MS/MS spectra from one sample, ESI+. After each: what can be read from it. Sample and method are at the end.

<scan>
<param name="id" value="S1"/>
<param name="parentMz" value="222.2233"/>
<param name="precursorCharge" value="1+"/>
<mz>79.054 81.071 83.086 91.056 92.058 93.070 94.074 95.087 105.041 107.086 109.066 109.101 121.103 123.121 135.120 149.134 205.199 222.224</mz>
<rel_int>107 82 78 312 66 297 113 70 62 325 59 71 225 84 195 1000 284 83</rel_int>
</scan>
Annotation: The ion is C15H28N+. tR 446 s.
Fragment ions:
- 79.054: C6H7+ (C9H21N lost)
- 81.071: C6H9+ (C9H19N lost)
- 83.086: C6H11+ (C9H17N lost)
- 91.056: C7H7+ (C8H21N lost)
- 93.070: C7H9+ (C8H19N lost)
- 95.087: C7H11+ (C8H17N lost)
- 107.086: C8H11+ (C7H17N lost)
- 109.101: C8H13+ (C7H15N lost)
- 121.103: C9H13+ (C6H15N lost)
- 149.134: C11H17+ (C4H11N lost)
- 222.224: C15H28N+ precursor

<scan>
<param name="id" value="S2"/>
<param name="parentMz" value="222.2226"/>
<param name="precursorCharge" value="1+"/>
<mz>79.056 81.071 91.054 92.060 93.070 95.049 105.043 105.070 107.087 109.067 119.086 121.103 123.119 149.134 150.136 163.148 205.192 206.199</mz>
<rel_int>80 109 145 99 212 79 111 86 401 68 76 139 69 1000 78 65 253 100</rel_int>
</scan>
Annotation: The ion is C15H28N+. tR 447 s.
Fragment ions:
- 79.056: C6H7+ (C9H21N lost)
- 81.071: C6H9+ (C9H19N lost)
- 91.054: C7H7+ (C8H21N lost)
- 93.070: C7H9+ (C8H19N lost)
- 105.070: C8H9+ (C7H19N lost)
- 107.087: C8H11+ (C7H17N lost)
- 119.086: C9H11+ (C6H17N lost)
- 121.103: C9H13+ (C6H15N lost)
- 123.119: C9H15+ (C6H13N lost)
- 149.134: C11H17+ (C4H11N lost)
- 163.148: C12H19+ (C3H9N lost)

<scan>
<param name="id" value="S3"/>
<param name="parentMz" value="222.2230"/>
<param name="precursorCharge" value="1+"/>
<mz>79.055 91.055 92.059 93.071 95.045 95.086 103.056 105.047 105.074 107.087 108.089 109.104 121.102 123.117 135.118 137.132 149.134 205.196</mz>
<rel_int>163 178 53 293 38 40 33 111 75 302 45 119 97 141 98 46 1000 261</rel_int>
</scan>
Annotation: The ion is C15H28N+. tR 448 s.
Fragment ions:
- 79.055: C6H7+ (C9H21N lost)
- 91.055: C7H7+ (C8H21N lost)
- 93.071: C7H9+ (C8H19N lost)
- 95.086: C7H11+ (C8H17N lost)
- 107.087: C8H11+ (C7H17N lost)
- 121.102: C9H13+ (C6H15N lost)
- 123.117: C9H15+ (C6H13N lost)
- 135.118: C10H15+ (C5H13N lost)
- 137.132: C10H17+ (C5H11N lost)
- 149.134: C11H17+ (C4H11N lost)
- 205.196: C15H25+ (NH3 lost)

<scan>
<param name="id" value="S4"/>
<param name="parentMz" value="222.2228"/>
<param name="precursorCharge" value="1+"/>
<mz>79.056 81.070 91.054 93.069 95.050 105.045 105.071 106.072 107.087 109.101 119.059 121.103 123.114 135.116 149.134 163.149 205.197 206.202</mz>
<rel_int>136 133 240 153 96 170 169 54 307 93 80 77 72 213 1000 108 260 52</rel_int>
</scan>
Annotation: The ion is C15H28N+. tR 448 s.
Fragment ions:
- 79.056: C6H7+ (C9H21N lost)
- 81.070: C6H9+ (C9H19N lost)
- 91.054: C7H7+ (C8H21N lost)
- 93.069: C7H9+ (C8H19N lost)
- 105.071: C8H9+ (C7H19N lost)
- 107.087: C8H11+ (C7H17N lost)
- 109.101: C8H13+ (C7H15N lost)
- 121.103: C9H13+ (C6H15N lost)
- 135.116: C10H15+ (C5H13N lost)
- 149.134: C11H17+ (C4H11N lost)
- 163.149: C12H19+ (C3H9N lost)
- 205.197: C15H25+ (NH3 lost)

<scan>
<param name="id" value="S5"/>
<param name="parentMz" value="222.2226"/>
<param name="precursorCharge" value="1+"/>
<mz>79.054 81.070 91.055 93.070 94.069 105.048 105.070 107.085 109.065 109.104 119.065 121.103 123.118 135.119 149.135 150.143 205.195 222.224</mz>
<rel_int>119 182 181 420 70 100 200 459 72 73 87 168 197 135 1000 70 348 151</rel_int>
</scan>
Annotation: The ion is C15H28N+. tR 449 s.
Fragment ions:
- 79.054: C6H7+ (C9H21N lost)
- 81.070: C6H9+ (C9H19N lost)
- 91.055: C7H7+ (C8H21N lost)
- 93.070: C7H9+ (C8H19N lost)
- 105.070: C8H9+ (C7H19N lost)
- 107.085: C8H11+ (C7H17N lost)
- 121.103: C9H13+ (C6H15N lost)
- 123.118: C9H15+ (C6H13N lost)
- 135.119: C10H15+ (C5H13N lost)
- 149.135: C11H17+ (C4H11N lost)
- 205.195: C15H25+ (NH3 lost)
- 222.224: C15H28N+ precursor

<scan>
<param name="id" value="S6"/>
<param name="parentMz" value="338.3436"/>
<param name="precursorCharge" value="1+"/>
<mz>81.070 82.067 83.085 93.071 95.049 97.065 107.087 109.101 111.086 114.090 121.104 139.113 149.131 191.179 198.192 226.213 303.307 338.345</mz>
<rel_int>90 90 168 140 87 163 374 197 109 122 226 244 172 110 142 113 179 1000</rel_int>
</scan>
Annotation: The ion is C22H44NO+. tR 449 s.
Fragment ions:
- 81.070: C6H9+
- 82.067: C5H8N+
- 83.085: C6H11+
- 93.071: C7H9+
- 95.049: C6H7O+
- 97.065: C6H9O+
- 107.087: C8H11+
- 109.101: C8H13+
- 139.113: C9H15O+ (C13H29N lost)
- 303.307: C22H39+ (H2O + NH3 lost)
- 338.345: C22H44NO+ precursor

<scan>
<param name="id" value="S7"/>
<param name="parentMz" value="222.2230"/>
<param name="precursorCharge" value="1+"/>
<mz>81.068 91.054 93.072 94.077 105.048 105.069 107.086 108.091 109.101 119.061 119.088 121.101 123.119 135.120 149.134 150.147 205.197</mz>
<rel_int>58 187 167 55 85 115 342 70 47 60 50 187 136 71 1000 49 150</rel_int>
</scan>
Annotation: The ion is C15H28N+. tR 450 s.
Fragment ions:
- 91.054: C7H7+ (C8H21N lost)
- 93.072: C7H9+ (C8H19N lost)
- 105.069: C8H9+ (C7H19N lost)
- 107.086: C8H11+ (C7H17N lost)
- 109.101: C8H13+ (C7H15N lost)
- 121.101: C9H13+ (C6H15N lost)
- 123.119: C9H15+ (C6H13N lost)
- 149.134: C11H17+ (C4H11N lost)
- 205.197: C15H25+ (NH3 lost)

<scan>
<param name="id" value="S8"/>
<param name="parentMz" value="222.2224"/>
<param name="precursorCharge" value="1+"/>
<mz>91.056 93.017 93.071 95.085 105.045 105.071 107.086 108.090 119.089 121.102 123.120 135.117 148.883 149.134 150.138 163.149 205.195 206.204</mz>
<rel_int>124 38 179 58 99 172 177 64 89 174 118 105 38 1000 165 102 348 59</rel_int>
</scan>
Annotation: The ion is C15H28N+. tR 450 s.
Fragment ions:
- 91.056: C7H7+ (C8H21N lost)
- 93.071: C7H9+ (C8H19N lost)
- 95.085: C7H11+ (C8H17N lost)
- 105.071: C8H9+ (C7H19N lost)
- 107.086: C8H11+ (C7H17N lost)
- 121.102: C9H13+ (C6H15N lost)
- 135.117: C10H15+ (C5H13N lost)
- 149.134: C11H17+ (C4H11N lost)
- 163.149: C12H19+ (C3H9N lost)
- 205.195: C15H25+ (NH3 lost)

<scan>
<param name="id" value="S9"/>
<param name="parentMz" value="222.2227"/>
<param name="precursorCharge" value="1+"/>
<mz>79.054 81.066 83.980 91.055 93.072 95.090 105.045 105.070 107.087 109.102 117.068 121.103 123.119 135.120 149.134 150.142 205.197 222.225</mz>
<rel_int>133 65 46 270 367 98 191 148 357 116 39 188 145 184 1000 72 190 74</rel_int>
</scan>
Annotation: The ion is C15H28N+. tR 451 s.
Fragment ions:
- 79.054: C6H7+ (C9H21N lost)
- 91.055: C7H7+ (C8H21N lost)
- 93.072: C7H9+ (C8H19N lost)
- 105.070: C8H9+ (C7H19N lost)
- 107.087: C8H11+ (C7H17N lost)
- 109.102: C8H13+ (C7H15N lost)
- 121.103: C9H13+ (C6H15N lost)
- 123.119: C9H15+ (C6H13N lost)
- 149.134: C11H17+ (C4H11N lost)
- 205.197: C15H25+ (NH3 lost)
- 222.225: C15H28N+ precursor

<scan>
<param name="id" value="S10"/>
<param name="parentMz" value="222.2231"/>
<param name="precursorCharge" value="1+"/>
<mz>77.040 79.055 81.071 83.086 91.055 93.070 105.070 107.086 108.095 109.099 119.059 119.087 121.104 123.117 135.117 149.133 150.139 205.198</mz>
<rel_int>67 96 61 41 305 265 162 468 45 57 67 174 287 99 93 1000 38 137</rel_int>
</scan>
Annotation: The ion is C15H28N+. tR 452 s.
Fragment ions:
- 77.040: C6H5+ (C9H23N lost)
- 79.055: C6H7+ (C9H21N lost)
- 81.071: C6H9+ (C9H19N lost)
- 83.086: C6H11+ (C9H17N lost)
- 91.055: C7H7+ (C8H21N lost)
- 93.070: C7H9+ (C8H19N lost)
- 105.070: C8H9+ (C7H19N lost)
- 107.086: C8H11+ (C7H17N lost)
- 119.087: C9H11+ (C6H17N lost)
- 123.117: C9H15+ (C6H13N lost)
- 135.117: C10H15+ (C5H13N lost)
- 149.133: C11H17+ (C4H11N lost)
- 205.198: C15H25+ (NH3 lost)

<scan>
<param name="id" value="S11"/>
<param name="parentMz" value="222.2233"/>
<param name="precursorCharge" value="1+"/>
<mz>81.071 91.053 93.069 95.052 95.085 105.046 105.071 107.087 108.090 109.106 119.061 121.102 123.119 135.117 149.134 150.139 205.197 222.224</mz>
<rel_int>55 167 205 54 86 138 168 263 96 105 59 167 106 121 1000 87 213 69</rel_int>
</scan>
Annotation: The ion is C15H28N+. tR 452 s.
Fragment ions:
- 81.071: C6H9+ (C9H19N lost)
- 93.069: C7H9+ (C8H19N lost)
- 95.085: C7H11+ (C8H17N lost)
- 105.071: C8H9+ (C7H19N lost)
- 107.087: C8H11+ (C7H17N lost)
- 121.102: C9H13+ (C6H15N lost)
- 135.117: C10H15+ (C5H13N lost)
- 149.134: C11H17+ (C4H11N lost)
- 205.197: C15H25+ (NH3 lost)
- 222.224: C15H28N+ precursor

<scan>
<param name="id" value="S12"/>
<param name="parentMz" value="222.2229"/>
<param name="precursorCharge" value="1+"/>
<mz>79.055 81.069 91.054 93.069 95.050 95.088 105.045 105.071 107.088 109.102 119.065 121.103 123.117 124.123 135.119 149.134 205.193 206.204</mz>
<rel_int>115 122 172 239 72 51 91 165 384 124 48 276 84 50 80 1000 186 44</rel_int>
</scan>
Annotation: The ion is C15H28N+. tR 453 s.
Fragment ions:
- 79.055: C6H7+ (C9H21N lost)
- 81.069: C6H9+ (C9H19N lost)
- 91.054: C7H7+ (C8H21N lost)
- 93.069: C7H9+ (C8H19N lost)
- 95.088: C7H11+ (C8H17N lost)
- 105.071: C8H9+ (C7H19N lost)
- 107.088: C8H11+ (C7H17N lost)
- 109.102: C8H13+ (C7H15N lost)
- 121.103: C9H13+ (C6H15N lost)
- 123.117: C9H15+ (C6H13N lost)
- 135.119: C10H15+ (C5H13N lost)
- 149.134: C11H17+ (C4H11N lost)

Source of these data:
Mass spectrometer: Maxis II HD
Material: eicosanoid lipid standards
Run type: standard
Data set: Eicosanoid lipid standards collected on the Maxis HD qTOF in positive and negative ionisation mode
